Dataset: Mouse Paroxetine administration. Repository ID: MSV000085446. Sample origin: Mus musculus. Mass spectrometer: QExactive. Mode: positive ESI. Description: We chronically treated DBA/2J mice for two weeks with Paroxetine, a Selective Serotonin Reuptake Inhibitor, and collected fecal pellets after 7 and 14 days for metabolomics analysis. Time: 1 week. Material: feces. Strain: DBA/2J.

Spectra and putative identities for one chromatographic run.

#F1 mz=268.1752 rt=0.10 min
69.0703[11] [C5H9+],73.0287[100] [C3H5O2+],81.0701[13] [C6H9+],
84.9598[9],89.0598[94] [C4H9O2+],95.0854[12] [C7H11+],
107.0856[6] [C8H11+],109.1020[7] [C8H13+],133.0863[45] [C6H13O3+],
136.0619[30],195.1221[8] [C8H19O5+ (loss of C3H7NO)],233.1552[8],
239.1484[9] [C10H23O6+ (loss of CH3N)]
Annotation?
Ion C11H26NO6+, likely [M+NH4]+ of C11H22O6; structure open. Confidence 0.95.
Structure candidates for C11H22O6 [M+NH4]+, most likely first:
CCOCCOCCOCCOCCOC=O (in silico): 10%
3-[2-[2-[2-(2-hydroxyethoxy)ethoxy]ethoxy]ethoxy]propanal, O=CCCOCCOCCOCCOCCO: 9%
2-[2-[2-[2-(oxiran-2-ylmethoxy)ethoxy]ethoxy]ethoxy]ethanol, OCCOCCOCCOCCOCC1CO1: 4%
none of these: 77%

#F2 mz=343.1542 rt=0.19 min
87.0441[3],89.0599[28],105.0336[55] [C7H5O+],
133.0858[20],163.0755[100] [C10H11O2+],164.0793[4],
177.1126[4],327.2025[12]
Which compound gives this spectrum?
Ion formula C20H23O5+; adduct and structure open. Class: Benzene and substituted derivatives. Confidence 1.00.

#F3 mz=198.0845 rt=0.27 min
70.0663[4],72.0820[5],84.0810[10],
85.0286[7],86.0967[4],91.0392[3],
95.0605[4],110.0714[23],112.0506[5],
120.0810[3],130.0866[3],137.0687[12] [C5H10N2NaO+ (loss of CH3NO2)],
138.0527[72] [C5H9NNaO2+ (loss of CH4N2O)],139.0568[4],139.0866[7],
152.0695[3],152.0820[12],153.0637[71] [C5H10N2NaO2+ (loss of CH3NO)],
154.0673[4],155.0793[21] [C5H12N2NaO2+ (loss of HNCO)],156.0766[10],
162.0644[3],176.0406[3],179.0906[18],
180.0752[10] [C6H11N3NaO2+ (loss of H2O)],181.0585[40] [C6H10N2NaO3+ (loss of NH3)],182.0609[3],
198.0837[100] [C6H13N3NaO3+ (precursor)]
Which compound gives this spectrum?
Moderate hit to Citrulline, NC(=O)NCCCC(N)C(=O)O; C6H13N3O3 as [M+Na]+. The formula is firmer than the structure. Belongs to Organic acids and derivatives / Carboxylic acids and derivatives.

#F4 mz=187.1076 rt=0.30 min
70.0655[100] [C4H8N+],71.0688[5],72.0811[9] [C4H10N+],
84.0446[4] [C4H6NO+],84.0809[9] [C5H10N+],86.0965[4] [C5H12N+],
116.0706[12] [C5H10NO2+ (loss of C3H5NO)],128.0706[5] [C6H10NO2+ (loss of C2H5NO)],129.1022[3],
130.0863[4] [C6H12NO2+ (loss of C2H3NO)],187.1078[20] [C8H15N2O3+ (precursor)]
Which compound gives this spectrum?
Ion C8H15N2O3+, likely [M+H]+ of C8H14N2O3; structure open. Class: Carboxylic acids and derivatives. Confidence 0.82.
Structure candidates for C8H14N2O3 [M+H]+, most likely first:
H-pro-ala-oh, CC(NC(=O)C1CCCN1)C(=O)O: 38%
none of these: 62%

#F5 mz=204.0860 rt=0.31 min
60.0449[30] [C2H6NO+],70.0655[62] [C4H8N+],72.0811[100] [C4H10N+],
84.0446[31] [C4H6NO+],84.0809[60] [C5H10N+],86.0966[28] [C5H12N+],
98.0601[10] [C5H8NO+],100.0758[11] [C5H10NO+],102.0550[9] [C4H8NO2+],
116.0707[32] [C5H10NO2+ (loss of C3H4O3)],118.0863[17] [C5H12NO2+ (loss of C3H2O3)],126.0550[28] [C6H8NO2+ (loss of C2H6O3)],
129.1023[17],130.0500[17] [C5H8NO3+ (loss of C3H6O2)],130.0863[30] [C6H12NO2+ (loss of C2H2O3)],
131.0578[14],138.0550[56] [C7H8NO2+ (loss of CH6O3)],140.0707[28] [C7H10NO2+ (loss of CH2O2 + H2O)],
142.0864[10] [C7H12NO2+ (loss of CH2O3)],144.0656[27] [C6H10NO3+ (loss of C2H4O2)],158.0813[36] [C7H12NO3+ (loss of CH2O2)],
159.1129[13],168.0657[11] [C8H10NO3+ (loss of 2 H2O)],170.0449[17] [C7H8NO4+ (loss of CH6O)],
186.0757[37] [C8H12NO4+ (loss of H2O)],186.1124[9],187.0718[9],
204.0867[19] [C8H14NO5+ (precursor)]
What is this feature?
Ion formula C8H14NO5+; adduct and structure open. Class: Carboxylic acids and derivatives. Confidence 1.00.

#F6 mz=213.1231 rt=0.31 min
70.0655[100] [C4H8N+],71.0688[4],84.0810[7] [C5H10N+],
110.0714[22],116.0707[28] [C5H10NO2+ (loss of C5H7NO)],124.0871[6],
156.0770[4],166.0978[4],195.1128[11] [C10H15N2O2+ (loss of H2O)],
213.1235[44] [C10H17N2O3+ (precursor)]
Best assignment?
Ion C10H17N2O3+, likely [M+H]+ of C10H16N2O3; structure open. Class: Carboxylic acids and derivatives. Confidence 0.95.
Structure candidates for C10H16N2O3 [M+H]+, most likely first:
Pro-Pro, O=C(O)C1CCCN1C(=O)C1CCCN1: 41%
none of these: 59%

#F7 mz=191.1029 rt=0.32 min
56.0500[12] [C3H6N+],70.0655[5] [C4H8N+],72.0811[14] [C4H10N+],
73.0288[8] [C3H5O2+],73.0844[7],74.0604[100] [C3H8NO+],
84.0446[13] [C4H6NO+],84.0810[21] [C5H10N+],86.0602[6] [C4H8NO+],
87.0442[7] [C4H7O2+],88.0395[9] [C3H6NO2+],90.0550[7] [C3H8NO2+],
102.0551[8] [C4H8NO2+ (loss of C3H7NO2)],110.0714[6],120.0656[31],
126.0550[5] [C6H8NO2+ (loss of CH7NO2)],128.0707[13] [C6H10NO2+ (loss of CH5NO2)],130.0500[14] [C5H8NO3+ (loss of C2H7NO)],
130.0864[10] [C6H12NO2+ (loss of CH3NO2)],134.0449[8] [C4H8NO4+ (loss of C3H7N)],144.0655[5] [C6H10NO3+ (loss of CH5NO)],
144.1021[9],146.0273[8],146.0813[7] [C6H12NO3+ (loss of CH3NO)],
172.0606[10],173.0920[13] [C7H13N2O3+ (loss of H2O)],174.0221[5],
191.1027[5] [C7H15N2O4+ (precursor)]
Which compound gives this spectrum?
Ion C7H15N2O4+, likely [M+H]+ of C7H14N2O4; structure open. Class: Carboxylic acids and derivatives. Confidence 0.99.
Structure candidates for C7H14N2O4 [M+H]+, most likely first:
alanyl-threonine, CC(N)C(=O)NC(C(=O)O)C(C)O: 41%
none of these: 59%

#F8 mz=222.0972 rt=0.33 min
56.0500[10] [C3H6N+],60.0449[17] [C2H6NO+],70.0655[10] [C4H8N+],
72.0811[13] [C4H10N+],74.0604[56] [C3H8NO+],84.0446[17] [C4H6NO+],
84.0810[14] [C5H10N+],90.0551[9] [C3H8NO2+],98.0601[10] [C5H8NO+],
102.0550[15] [C4H8NO2+],112.0507[10],116.0708[8] [C5H10NO2+],
120.0656[23],122.0602[11] [C7H8NO+],126.0551[39] [C6H8NO2+ (loss of C2H8O4)],
131.0580[15],138.0551[69] [C7H8NO2+ (loss of CH8O4)],140.0707[27] [C7H10NO2+ (loss of CH6O4)],
144.0657[38] [C6H10NO3+ (loss of C2H6O3)],158.0814[48] [C7H12NO3+ (loss of CH2O2 + H2O)],159.0750[8],
168.0657[24] [C8H10NO3+ (loss of 3 H2O)],176.0925[18] [C7H14NO4+ (loss of CH2O2)],186.0763[100] [C8H12NO4+ (loss of 2 H2O)],
187.0798[10],203.1028[10],204.0870[89] [C8H14NO5+ (loss of H2O)],
205.0905[9]
Best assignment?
Ion C8H16NO6+, likely [M+H]+ of C8H15NO6; structure open. Class: Organooxygen compounds. Confidence 0.99.
Structure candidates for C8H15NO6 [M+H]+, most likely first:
N-Acetyl-D-Mannosamine, CC(=O)NC(C=O)C(O)C(O)C(O)CO: 11%
N-acetylglucosamine, CC(=O)NC1C(O)OC(CO)C(O)C1O: 10%
CN(C=O)C1C(O)OC(CO)C(O)C1O: 4%
none of these: 75%

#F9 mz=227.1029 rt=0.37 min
70.0655[45] [C4H8N+],72.0812[5] [C4H10N+],83.0606[24] [C4H7N2+],
84.0446[54] [C4H6NO+],84.0810[54] [C5H10N+],85.0286[5] [C4H5O2+],
85.0649[6] [C5H9O+],86.0966[8] [C5H12N+],87.0442[6] [C4H7O2+],
96.0445[20] [C5H6NO+],110.0714[9],112.0506[69],
116.0707[100] [C5H10NO2+],117.0741[5],125.0711[12] [C6H9N2O+],
129.1023[4] [C6H13N2O+ (loss of C4H2O3)],136.0757[4],140.0343[18] [C6H6NO3+ (loss of C4H9NO)],
156.0769[7],180.1011[4],181.0971[13] [C9H13N2O2+ (loss of CH2O2)],
181.1334[6],182.1293[8],209.0938[10],
209.1286[75],210.1323[11],227.1031[40] [C10H15N2O4+ (precursor)]
What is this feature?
Ion C10H15N2O4+, likely [M+H]+ of C10H14N2O4; structure open. Class: Carboxylic acids and derivatives. Confidence 0.92.

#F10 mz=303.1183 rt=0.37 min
70.0655[23] [C4H8N+],72.0811[66] [C4H10N+],84.0445[7] [C4H6NO+],
84.0810[37] [C5H10N+],86.0966[38] [C5H12N+],116.0707[30] [C5H10NO2+],
129.1023[25] [C6H13N2O+],130.0500[11] [C5H8NO3+],133.0608[11] [C4H9N2O3+],
143.1180[21] [C7H15N2O+],147.0765[12] [C5H11N2O3+],147.1129[6] [C6H15N2O2+],
148.0605[10] [C5H10NO4+],171.1130[9] [C8H15N2O2+],171.1493[12] [C9H19N2O+],
176.0707[16] [C10H10NO2+],177.1024[7] [C10H13N2O+],183.1129[7] [C9H15N2O2+],
186.1240[15],187.0716[7] [C7H11N2O4+],187.1078[7] [C8H15N2O3+],
194.0813[30] [C10H12NO3+],221.0923[12] [C11H13N2O3+ (loss of CH6O4)],239.1028[13] [C11H15N2O4+ (loss of CH2O2 + H2O)],
243.1706[7],257.1132[100] [C11H17N2O5+ (loss of CH2O2)],258.1165[12],
303.1178[50] [C12H19N2O7+ (precursor)]
Annotation?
Ion C12H19N2O7+, likely [M+H]+ of C12H18N2O7; structure open. Class: Carboxylic acids and derivatives. Confidence 0.85.

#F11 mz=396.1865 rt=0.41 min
57.0340[6] [C3H5O+],73.0288[15] [C3H5O2+],84.0810[3],
86.0966[19] [C5H12N+],88.0395[5] [C3H6NO2+],115.0391[4],
131.0578[5],132.1020[8] [C6H14NO2+],144.1020[5] [C7H14NO2+],
164.1072[5] [C10H14NO+],182.1178[6] [C10H16NO2+],200.1283[43] [C10H18NO3+],
201.1317[5],210.1127[6] [C11H16NO3+],218.1390[15] [C10H20NO4+],
228.1233[19] [C11H18NO4+],246.1337[100] [C11H20NO5+],247.1370[13],
264.1443[4],311.1598[7],332.1703[6] [C15H26NO7+ (loss of CH2O2 + H2O)],
359.1821[3],378.1762[12] [C16H28NO9+ (loss of H2O)]
What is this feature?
Ion C16H30NO10+, likely [M+H]+ of C16H29NO10; structure open. Confidence 0.76.

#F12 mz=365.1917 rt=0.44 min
60.0449[9] [C2H6NO+],70.0655[17] [C4H8N+],74.0604[9] [C3H8NO+],
84.0809[12] [C5H10N+],86.0966[56] [C5H12N+],96.0445[20] [C5H6NO+],
104.0530[9],110.0714[24],121.0286[10] [C7H5O2+],
150.0579[10],164.1072[60] [C10H14NO+],166.1229[13] [C10H16NO+],
168.0658[10] [C8H10NO3+],179.0340[17] [C9H7O4+],182.1178[10] [C10H16NO2+],
198.0755[12] [C9H12NO4+],200.1282[49] [C10H18NO3+],210.1123[9],
229.1550[10] [C11H21N2O3+],230.1389[10] [C11H20NO4+],235.1202[8],
281.1494[41] [C14H21N2O4+ (loss of CH8O4)],293.1492[11] [C15H21N2O4+ (loss of H8O4)],311.1598[100] [C15H23N2O5+ (loss of 3 H2O)],
312.1629[18],316.1024[10],329.1708[33] [C15H25N2O6+ (loss of 2 H2O)],
347.1809[15] [C15H27N2O7+ (loss of H2O)]
Annotation?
Ion C15H29N2O8+, likely [M+H]+ of C15H28N2O8; structure open. Confidence 0.74.
